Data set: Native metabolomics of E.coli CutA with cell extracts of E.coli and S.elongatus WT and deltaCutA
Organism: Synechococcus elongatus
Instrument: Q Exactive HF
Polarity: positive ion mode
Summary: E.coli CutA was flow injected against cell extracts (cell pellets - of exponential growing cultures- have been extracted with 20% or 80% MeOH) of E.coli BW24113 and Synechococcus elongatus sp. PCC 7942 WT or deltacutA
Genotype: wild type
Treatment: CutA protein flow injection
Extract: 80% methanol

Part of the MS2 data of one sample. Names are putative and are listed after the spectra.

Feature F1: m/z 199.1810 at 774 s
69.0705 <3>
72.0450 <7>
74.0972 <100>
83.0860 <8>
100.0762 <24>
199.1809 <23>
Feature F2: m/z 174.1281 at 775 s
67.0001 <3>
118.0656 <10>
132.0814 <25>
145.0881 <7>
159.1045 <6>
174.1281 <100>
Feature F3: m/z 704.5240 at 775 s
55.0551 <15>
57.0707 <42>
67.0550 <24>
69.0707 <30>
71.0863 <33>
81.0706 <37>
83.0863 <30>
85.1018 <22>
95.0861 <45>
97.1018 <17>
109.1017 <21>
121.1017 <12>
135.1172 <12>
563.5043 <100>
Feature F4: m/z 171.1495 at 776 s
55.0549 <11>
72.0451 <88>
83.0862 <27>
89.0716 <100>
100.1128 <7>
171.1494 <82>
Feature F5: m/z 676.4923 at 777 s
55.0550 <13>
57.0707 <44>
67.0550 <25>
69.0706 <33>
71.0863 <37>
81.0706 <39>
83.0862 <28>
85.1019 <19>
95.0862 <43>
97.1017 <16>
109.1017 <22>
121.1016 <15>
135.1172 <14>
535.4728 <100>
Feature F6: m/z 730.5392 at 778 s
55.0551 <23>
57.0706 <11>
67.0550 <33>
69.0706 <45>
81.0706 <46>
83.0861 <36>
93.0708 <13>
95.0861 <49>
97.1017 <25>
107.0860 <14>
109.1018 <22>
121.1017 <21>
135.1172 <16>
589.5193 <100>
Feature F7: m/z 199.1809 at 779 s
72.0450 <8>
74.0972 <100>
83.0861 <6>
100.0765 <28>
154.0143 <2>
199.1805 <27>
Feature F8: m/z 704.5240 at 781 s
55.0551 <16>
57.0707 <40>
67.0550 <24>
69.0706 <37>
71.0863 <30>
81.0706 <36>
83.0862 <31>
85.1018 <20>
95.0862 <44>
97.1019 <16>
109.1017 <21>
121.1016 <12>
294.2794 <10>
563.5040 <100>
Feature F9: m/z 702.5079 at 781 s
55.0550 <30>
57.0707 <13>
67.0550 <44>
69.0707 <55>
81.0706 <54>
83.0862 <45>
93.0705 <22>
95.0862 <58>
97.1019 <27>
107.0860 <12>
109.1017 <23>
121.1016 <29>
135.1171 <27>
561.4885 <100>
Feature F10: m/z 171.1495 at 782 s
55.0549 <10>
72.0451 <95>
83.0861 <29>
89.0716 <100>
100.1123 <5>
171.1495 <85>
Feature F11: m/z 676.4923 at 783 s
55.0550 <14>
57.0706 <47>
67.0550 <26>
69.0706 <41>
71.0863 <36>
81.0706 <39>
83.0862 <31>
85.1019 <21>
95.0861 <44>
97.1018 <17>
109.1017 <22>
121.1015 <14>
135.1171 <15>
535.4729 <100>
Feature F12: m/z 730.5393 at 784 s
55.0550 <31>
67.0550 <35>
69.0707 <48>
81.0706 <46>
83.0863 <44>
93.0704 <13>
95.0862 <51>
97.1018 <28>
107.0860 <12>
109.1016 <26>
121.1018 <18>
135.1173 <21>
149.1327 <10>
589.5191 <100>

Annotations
F1 (199.1810): Ion C11H23N2O+, likely [M+H]+ of C11H22N2O; structure open. Likely class: Organic carbonic acids and derivatives.
Ranked candidates for C11H22N2O [M+H]+: 3-cyclohexyl-1,1-diethylurea, CCN(CC)C(=O)NC1CCCCC1: 0.20; something else: 0.80
F2 (174.1281): Ion C12H16N+, likely [M+H]+ of C12H15N; structure open.
Ranked candidates for C12H15N [M+H]+: 2,2,4-Trimethyl-1,2-dihydroquinoline, CC1=CC(C)(C)Nc2ccccc21: 0.47; something else: 0.53
F3 (704.5240): Fragments are those of a phosphatidylethanolamine. Mass fits PE 33:1, C38H74NO8P, as [M+H]+.
F4 (171.1495): Ion C9H19N2O+, likely [M+H]+ of C9H18N2O; structure open.
Ranked candidates for C9H18N2O [M+H]+: 3-Cyclohexyl-1,1-dimethylurea, CN(C)C(=O)NC1CCCCC1: 0.28; something else: 0.72
F5 (676.4923): Fragments are those of a phosphatidylethanolamine. Mass fits PE 31:1, C36H70NO8P, as [M+H]+.
F6 (730.5392): [M+H]+ of PE 35:2, C40H76NO8P (rule-based lipid annotation).
F7 (199.1809): Ion C11H23N2O+, likely [M+H]+ of C11H22N2O; structure open. Likely class: Organic carbonic acids and derivatives.
Ranked candidates for C11H22N2O [M+H]+: 3-cyclohexyl-1,1-diethylurea, CCN(CC)C(=O)NC1CCCCC1: 0.20; something else: 0.80
F8 (704.5240): Fragments are those of a phosphatidylethanolamine. Mass fits PE 33:1, C38H74NO8P, as [M+H]+.
F9 (702.5079): PE 33:2, C38H72NO8P, [M+H]+; phosphatidylethanolamine by its class-specific fragments.
F10 (171.1495): Ion C9H19N2O+, likely [M+H]+ of C9H18N2O; structure open.
Ranked candidates for C9H18N2O [M+H]+: 3-Cyclohexyl-1,1-dimethylurea, CN(C)C(=O)NC1CCCCC1: 0.28; something else: 0.72
F11 (676.4923): Level 3: PE 31:1 | C36H70NO8P | [M+H]+.
F12 (730.5393): phosphatidylethanolamine; PE 35:2; C40H76NO8P; [M+H]+.
